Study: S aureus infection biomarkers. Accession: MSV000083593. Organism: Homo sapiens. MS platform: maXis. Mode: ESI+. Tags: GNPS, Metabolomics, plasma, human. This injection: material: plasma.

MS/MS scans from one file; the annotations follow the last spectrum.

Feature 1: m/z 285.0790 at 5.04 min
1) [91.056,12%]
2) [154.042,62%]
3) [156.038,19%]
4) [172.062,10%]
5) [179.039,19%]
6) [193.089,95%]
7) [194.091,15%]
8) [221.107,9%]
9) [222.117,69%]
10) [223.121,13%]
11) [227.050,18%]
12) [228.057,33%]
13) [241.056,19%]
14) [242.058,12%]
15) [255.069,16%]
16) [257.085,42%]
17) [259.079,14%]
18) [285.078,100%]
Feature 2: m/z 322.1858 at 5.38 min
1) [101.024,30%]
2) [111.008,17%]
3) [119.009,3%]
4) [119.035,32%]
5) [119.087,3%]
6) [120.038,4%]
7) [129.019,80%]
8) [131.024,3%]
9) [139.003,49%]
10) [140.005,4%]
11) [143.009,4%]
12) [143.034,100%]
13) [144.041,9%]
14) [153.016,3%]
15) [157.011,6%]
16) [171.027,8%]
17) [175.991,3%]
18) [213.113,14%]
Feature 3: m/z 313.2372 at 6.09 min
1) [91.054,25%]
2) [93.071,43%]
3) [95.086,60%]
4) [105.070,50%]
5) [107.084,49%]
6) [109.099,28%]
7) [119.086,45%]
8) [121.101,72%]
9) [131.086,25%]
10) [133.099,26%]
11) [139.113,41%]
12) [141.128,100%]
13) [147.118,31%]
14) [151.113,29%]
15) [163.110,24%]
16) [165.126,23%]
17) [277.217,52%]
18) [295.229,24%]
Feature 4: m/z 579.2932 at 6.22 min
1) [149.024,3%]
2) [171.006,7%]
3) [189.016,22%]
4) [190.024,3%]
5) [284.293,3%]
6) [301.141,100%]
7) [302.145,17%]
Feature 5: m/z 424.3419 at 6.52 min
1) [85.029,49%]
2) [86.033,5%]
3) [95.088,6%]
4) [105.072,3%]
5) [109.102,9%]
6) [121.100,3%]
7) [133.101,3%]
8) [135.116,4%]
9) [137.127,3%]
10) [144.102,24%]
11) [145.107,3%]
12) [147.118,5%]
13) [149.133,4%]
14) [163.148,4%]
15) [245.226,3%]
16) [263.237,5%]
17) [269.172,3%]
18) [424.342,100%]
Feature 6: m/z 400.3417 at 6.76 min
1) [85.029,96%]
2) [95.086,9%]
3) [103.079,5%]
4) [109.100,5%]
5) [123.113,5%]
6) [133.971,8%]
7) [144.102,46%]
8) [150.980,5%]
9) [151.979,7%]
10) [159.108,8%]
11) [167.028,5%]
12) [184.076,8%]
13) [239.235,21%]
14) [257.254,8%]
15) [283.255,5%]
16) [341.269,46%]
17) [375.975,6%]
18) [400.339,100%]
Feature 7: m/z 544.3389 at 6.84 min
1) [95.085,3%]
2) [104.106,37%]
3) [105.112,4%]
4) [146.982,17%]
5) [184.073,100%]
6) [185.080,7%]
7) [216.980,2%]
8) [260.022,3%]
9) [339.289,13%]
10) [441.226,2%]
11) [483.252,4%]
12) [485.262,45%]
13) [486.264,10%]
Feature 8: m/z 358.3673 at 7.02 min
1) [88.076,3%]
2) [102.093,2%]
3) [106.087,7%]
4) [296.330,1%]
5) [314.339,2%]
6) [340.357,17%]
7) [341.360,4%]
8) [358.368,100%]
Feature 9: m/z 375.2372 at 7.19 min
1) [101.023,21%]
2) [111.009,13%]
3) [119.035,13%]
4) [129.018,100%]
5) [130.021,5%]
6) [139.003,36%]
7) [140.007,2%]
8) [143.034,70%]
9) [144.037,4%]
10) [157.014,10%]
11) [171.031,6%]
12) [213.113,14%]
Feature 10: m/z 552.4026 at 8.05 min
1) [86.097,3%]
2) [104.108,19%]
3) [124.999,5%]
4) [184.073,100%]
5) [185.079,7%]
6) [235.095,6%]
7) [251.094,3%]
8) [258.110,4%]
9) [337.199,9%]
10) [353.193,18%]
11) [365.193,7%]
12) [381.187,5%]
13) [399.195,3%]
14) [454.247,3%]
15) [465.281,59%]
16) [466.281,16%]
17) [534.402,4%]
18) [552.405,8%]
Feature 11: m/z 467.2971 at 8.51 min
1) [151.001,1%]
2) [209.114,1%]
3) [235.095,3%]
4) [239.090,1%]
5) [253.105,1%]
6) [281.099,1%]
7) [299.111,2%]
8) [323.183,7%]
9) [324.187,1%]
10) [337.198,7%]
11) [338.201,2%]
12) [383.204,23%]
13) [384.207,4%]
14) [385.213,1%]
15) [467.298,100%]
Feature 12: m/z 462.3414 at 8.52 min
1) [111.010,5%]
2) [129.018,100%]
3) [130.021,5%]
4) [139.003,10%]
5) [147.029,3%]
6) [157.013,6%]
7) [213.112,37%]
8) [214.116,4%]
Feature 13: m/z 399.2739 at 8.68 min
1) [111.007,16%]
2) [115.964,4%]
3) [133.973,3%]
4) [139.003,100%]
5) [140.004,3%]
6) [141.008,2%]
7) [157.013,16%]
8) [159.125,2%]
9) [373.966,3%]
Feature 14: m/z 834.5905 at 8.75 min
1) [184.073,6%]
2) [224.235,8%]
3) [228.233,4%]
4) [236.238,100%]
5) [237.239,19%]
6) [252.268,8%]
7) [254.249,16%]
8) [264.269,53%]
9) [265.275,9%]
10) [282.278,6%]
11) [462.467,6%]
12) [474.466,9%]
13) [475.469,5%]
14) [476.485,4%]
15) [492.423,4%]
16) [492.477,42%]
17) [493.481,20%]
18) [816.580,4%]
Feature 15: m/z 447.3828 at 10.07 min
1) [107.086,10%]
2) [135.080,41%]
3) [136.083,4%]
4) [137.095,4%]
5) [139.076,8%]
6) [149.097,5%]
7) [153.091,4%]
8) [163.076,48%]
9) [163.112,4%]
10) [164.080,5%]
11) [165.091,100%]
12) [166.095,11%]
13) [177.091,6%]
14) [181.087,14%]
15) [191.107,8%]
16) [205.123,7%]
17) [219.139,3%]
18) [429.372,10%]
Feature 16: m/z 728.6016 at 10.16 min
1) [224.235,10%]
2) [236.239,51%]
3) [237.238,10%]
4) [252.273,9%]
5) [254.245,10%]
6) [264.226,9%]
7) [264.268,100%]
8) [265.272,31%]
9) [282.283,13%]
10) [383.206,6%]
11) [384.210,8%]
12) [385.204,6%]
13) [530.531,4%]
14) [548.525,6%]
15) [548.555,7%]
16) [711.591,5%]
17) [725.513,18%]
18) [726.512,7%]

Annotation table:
1 (285.0790): C16H14ClN2O+; most likely C16H13ClN2O as [M+H]+. No structure assigned.
Peak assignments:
- 285.078 C16H14ClN2O+ (precursor)
- 257.085 C15H14ClN2+ (loss of CO)
- 255.069 C15H12ClN2+ (loss of CH2O)
- 228.057 C14H11ClN+ (loss of C2H3NO)
- 227.050 C14H10ClN+•
- 221.107 C15H13N2+ (loss of CHClO)
- 193.089 C14H11N+•
- 154.042 C8H9ClN+
2 (322.1858): C14H28NO7+; most likely C14H24O7 as [M+NH4]+. No structure assigned. Class: Carboxylic acids and derivatives. Estimated probability 0.94.
Peak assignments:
- 213.113 C11H17O4+
- 143.034 C6H7O4+
- 129.019 C5H5O4+
- 119.035 C4H7O4+
- 111.008 C5H3O3+
- 101.024 C4H5O3+
3 (313.2372): The ion is C18H33O4+.
Peak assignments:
- 277.217 C18H29O2+ (loss of 2 H2O)
- 151.113 C10H15O+
- 141.128 C9H17O+
- 131.086 C10H11+
- 121.101 C9H13+
- 119.086 C9H11+
- 105.070 C8H9+
- 95.086 C7H11+
- 93.071 C7H9+
- 91.054 C7H7+
4 (579.2932): The ion is C32H44NaO8+. Estimated probability 0.91.
Peak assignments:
- 301.141 C16H22NaO4+
- 189.016 C8H6NaO4+
5 (424.3419): [M]+ of CAR 18:2, C25H46NO4. Estimated probability 0.91.
Peak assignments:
- 424.342 C25H46NO4+ (precursor)
- 263.237 C18H31O+
- 245.226 C18H29+
- 163.148 C12H19+
- 149.133 C11H17+
- 147.118 C11H15+
- 144.102 C7H14NO2+
- 135.116 C10H15+
- 133.101 C10H13+
- 109.102 C8H13+
- 85.029 C4H5O2+
6 (400.3417): acylcarnitine; CAR 16:0; C23H45NO4; [M+H]+. Branching and the place of the chain on the backbone are not determined.
Peak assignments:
- 400.339 C23H46NO4+ (precursor)
- 341.269 C20H37O4+ (loss of C3H9N)
- 144.102 C7H14NO2+
- 95.086 C7H11+
- 85.029 C4H5O2+
7 (544.3389): The ion is C26H52NNaO7P+. Class: Glycerophospholipids. Estimated probability 1.00.
Peak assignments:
- 146.982 C2H5NaO4P+
- 104.106 C5H14NO+
8 (358.3673): The ion is C22H48NO2+.
Peak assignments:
- 358.368 C22H48NO2+ (precursor)
- 340.357 C22H46NO+ (loss of H2O)
9 (375.2372): C19H35O7+; most likely C19H34O7 as [M+H]+. No structure assigned. Class: Carboxylic acids and derivatives. Estimated probability 0.98.
Peak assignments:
- 213.113 C11H17O4+
- 157.014 C6H5O5+
- 143.034 C6H7O4+
- 129.018 C5H5O4+
- 119.035 C4H7O4+
- 111.009 C5H3O3+
- 101.023 C4H5O3+
10 (552.4026): Fragments are those of a lysophosphatidylcholine. Mass fits LPC 20:0, C28H58NO7P, as [M+H]+. Branching and the place of the chain on the backbone are not determined.
Peak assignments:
- 552.405 C28H59NO7P+ (precursor)
- 258.110 C8H21NO6P+
- 184.073 C5H15NO4P+
- 124.999 C2H6O4P+
11 (467.2971): C24H44NaO7+; most likely C24H44O7 as [M+Na]+. No structure assigned. Estimated probability 0.99.
Peak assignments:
- 467.298 C24H44NaO7+ (precursor)
- 383.204 C18H32NaO7+ (loss of C6H12)
- 337.198 C17H30NaO5+
- 323.183 C16H28NaO5+
- 299.111 C12H20NaO7+
- 239.090 C10H16NaO5+
- 235.095 C11H16NaO4+
Ranked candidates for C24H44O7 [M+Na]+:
- trihexyl 2-hydroxypropane-1,2,3-tricarboxylate, CCCCCCOC(=O)CC(O)(CC(=O)OCCCCCC)C(=O)OCCCCCC 0.21
- tris(3-methylpentyl) 2-hydroxypropane-1,2,3-tricarboxylate, CCC(C)CCOC(=O)CC(O)(CC(=O)OCCC(C)CC)C(=O)OCCC(C)CC 0.06
- tris(2-methylpentyl) 2-hydroxypropane-1,2,3-tricarboxylate, CCCC(C)COC(=O)CC(O)(CC(=O)OCC(C)CCC)C(=O)OCC(C)CCC 0.05
- CC(C)C(C)COC(=O)CC(O)(CC(=O)OCC(C)C(C)C)C(=O)OCC(C)C(C)C 0.05
- CCC(C)(C)COC(=O)CC(O)(CC(=O)OCC(C)(C)CC)C(=O)OCC(C)(C)CC 0.04
- something else 0.59
12 (462.3414): C24H48NO7+; most likely C24H44O7 as [M+NH4]+. No structure assigned. Class: Carboxylic acids and derivatives.
Peak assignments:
- 213.112 C11H17O4+
- 157.013 C6H5O5+
- 129.018 C5H5O4+
Ranked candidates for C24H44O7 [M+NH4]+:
- trihexyl 2-hydroxypropane-1,2,3-tricarboxylate, CCCCCCOC(=O)CC(O)(CC(=O)OCCCCCC)C(=O)OCCCCCC 0.44
- tris(4-methylpentyl) 2-hydroxypropane-1,2,3-tricarboxylate, CC(C)CCCOC(=O)CC(O)(CC(=O)OCCCC(C)C)C(=O)OCCCC(C)C 0.07
- tris(3-methylpentyl) 2-hydroxypropane-1,2,3-tricarboxylate, CCC(C)CCOC(=O)CC(O)(CC(=O)OCCC(C)CC)C(=O)OCCC(C)CC 0.05
- CC(C)CC(C)OC(=O)CC(O)(CC(=O)OC(C)CC(C)C)C(=O)OC(C)CC(C)C 0.04
- tris(2-methylpentyl) 2-hydroxypropane-1,2,3-tricarboxylate, CCCC(C)COC(=O)CC(O)(CC(=O)OCC(C)CCC)C(=O)OCC(C)CCC 0.04
- something else 0.36
13 (399.2739): C22H39O6+; most likely C22H38O6 as [M+H]+. No structure assigned.
Peak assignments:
- 157.013 C6H5O5+
- 111.007 C5H3O3+
14 (834.5905): C44H84NO13+; most likely C44H83NO13 as [M+H]+. No structure assigned. Class: Sphingolipids. Estimated probability 0.98.
Peak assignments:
- 492.477 C32H62NO2+
- 462.467 C31H60NO+
- 264.269 C18H34N+
- 252.268 C17H34N+
- 236.238 C16H30N+
15 (447.3828): The ion is C29H51O3+. Class: Prenol lipids.
Peak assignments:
- 205.123 C13H17O2+
- 191.107 C12H15O2+
- 181.087 C10H13O3+
- 177.091 C11H13O2+
- 165.091 C10H13O2+
- 163.112 C11H15O+
- 163.076 C10H11O2+
- 153.091 C9H13O2+
- 149.097 C10H13O+
- 139.076 C8H11O2+
- 137.095 C9H13O+
- 135.080 C9H11O+
- 107.086 C8H11+
16 (728.6016): hexosylceramide; HexCer 36:1;O2; C42H81NO8; [M+H]+. Sum composition; the individual chains are not resolved.
Peak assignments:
- 530.531 C36H68NO+
- 383.206 C20H31O7+
- 236.239 C16H30N+
